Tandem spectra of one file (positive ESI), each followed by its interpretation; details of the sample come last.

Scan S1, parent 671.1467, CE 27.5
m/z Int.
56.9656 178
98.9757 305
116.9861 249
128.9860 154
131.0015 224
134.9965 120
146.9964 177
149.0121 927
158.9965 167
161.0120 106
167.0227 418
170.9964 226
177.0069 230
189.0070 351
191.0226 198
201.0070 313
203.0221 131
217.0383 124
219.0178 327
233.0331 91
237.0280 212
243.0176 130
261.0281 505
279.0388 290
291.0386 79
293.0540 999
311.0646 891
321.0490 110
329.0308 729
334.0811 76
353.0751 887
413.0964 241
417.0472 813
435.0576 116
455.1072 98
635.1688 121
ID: Unassigned.

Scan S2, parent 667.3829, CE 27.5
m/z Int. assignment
81.0705 59 C6H9+
91.0547 144 C7H7+
93.0703 61 C7H9+
95.0860 70 C7H11+
105.0702 77 C8H9+
107.0858 79 C8H11+
109.1014 34
119.0493 270 C8H7O+
119.0856 135 C9H11+
121.1013 51 C9H13+
131.0855 75 C10H11+
133.1011 66 C10H13+
143.0855 43 C11H11+
145.1010 100 C11H13+
147.0439 999 C9H7O2+
147.1167 42 C11H15+
157.1011 51 C12H13+
159.1165 83 C12H15+
161.1325 32
171.1167 39
173.1324 62 C13H17+
175.1479 35
185.1324 61 C14H17+
187.1481 98 C14H19+
199.1480 74 C15H19+
201.1637 56 C15H21+
203.1431 49 C14H19O+
213.1636 38
403.2992 51 C29H39O+
421.3101 60 C29H41O2+
449.3044 46 C30H41O3+
455.3151 146 C29H43O4+
467.3145 43 C30H43O4+
485.3254 147 C30H45O5+ (loss of C9H10O4)
631.3596 41
649.3727 36
ID: C39H55O9+; most likely C39H54O9 as [M+H]+. No structure assigned.

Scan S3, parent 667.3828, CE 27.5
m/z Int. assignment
81.0704 38
91.0546 160 C7H7+
93.0702 39
95.0859 44 C7H11+
105.0702 52 C8H9+
107.0858 46 C8H11+
119.0492 286 C8H7O+
119.0856 89 C9H11+
121.1012 39
131.0855 45 C10H11+
133.1010 46 C10H13+
143.0853 36
145.1010 66 C11H13+
147.0438 999 C9H7O2+
157.1012 31
159.1166 42 C12H15+
173.1322 40 C13H17+
185.1323 43 C14H17+
187.1479 58 C14H19+
199.1480 47 C15H19+
201.1636 37
403.2986 31
421.3094 38
455.3149 139 C29H43O4+
485.3256 110 C30H45O5+ (loss of C9H10O4)
503.3361 40 C30H47O6+ (loss of C9H8O3)
ID: C39H55O9+; most likely C39H54O9 as [M+H]+. No structure assigned.

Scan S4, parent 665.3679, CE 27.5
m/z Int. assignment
67.0550 32
81.0704 53 C6H9+
91.0547 147 C7H7+
93.0703 58 C7H9+
95.0860 60 C7H11+
105.0702 91 C8H9+
107.0858 57 C8H11+
109.1013 35
119.0493 272 C8H7O+
119.0857 107 C9H11+
121.1013 50 C9H13+
131.0855 74 C10H11+
133.1010 54 C10H13+
143.0856 50 C11H11+
145.1011 103 C11H13+
147.0440 999 C9H7O2+
157.1011 62 C12H13+
159.1168 92 C12H15+
171.1171 44 C13H15+
173.1323 63 C13H17+
183.1168 65 C14H15+
185.1324 53 C14H17+
187.1481 65 C14H19+
197.1325 39
199.1481 50 C15H19+
201.1272 147 C14H17O+
247.1322 59 C15H19O3+
419.2946 37
453.2997 138 C29H41O4+
483.3109 115 C30H43O5+ (loss of C9H10O4)
629.3453 33
ID: C39H53O9+; most likely C39H52O9 as [M+H]+. No structure assigned.

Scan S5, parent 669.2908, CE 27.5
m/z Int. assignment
67.0548 11 C5H7+
79.0548 12 C6H7+
81.0703 11 C6H9+
291.1962 14 C18H27O3+
391.1942 11
393.2079 27 C26H25N4+
405.1633 18
419.1860 34
420.1928 27 C24H26N3O4+
421.2008 51 C26H29O5+
433.2100 25 C23H31NO7+•
447.1740 28 C34H23O+
448.1870 30 C25H26N3O5+
449.1966 47
461.1970 20
462.2073 14 C31H28NO3+
475.2190 15 C23H31N4O7+ (loss of C14H10O)
476.1820 17 C26H26N3O6+ (loss of C11H15NO2)
477.1900 30 C28H29O7+ (loss of C9H12N4O)
489.1848 14
491.2090 18 C30H27N4O3+ (loss of C7H14O5)
503.2068 19
507.2412 50 C33H33NO4+•
535.2336 93
549.2494 41
559.2337 18
563.2279 151 C33H31N4O5+ (loss of C4H10O3)
567.2622 12
577.2441 46 C34H33N4O5+ (loss of C3H8O3)
581.2756 28 C34H37N4O5+ (loss of C3H4O3)
595.2531 45
609.2705 49 C35H37N4O6+ (loss of C2H4O2)
623.2488 48 C35H35N4O7+ (loss of C2H6O)
637.2624 16
641.2952 15 C36H41N4O7+ (loss of CO)
669.2906 999 precursor
ID: C37H41N4O8+; most likely C37H40N4O8 as [M+H]+. No structure assigned. Likely class: Tetrapyrroles and derivatives.
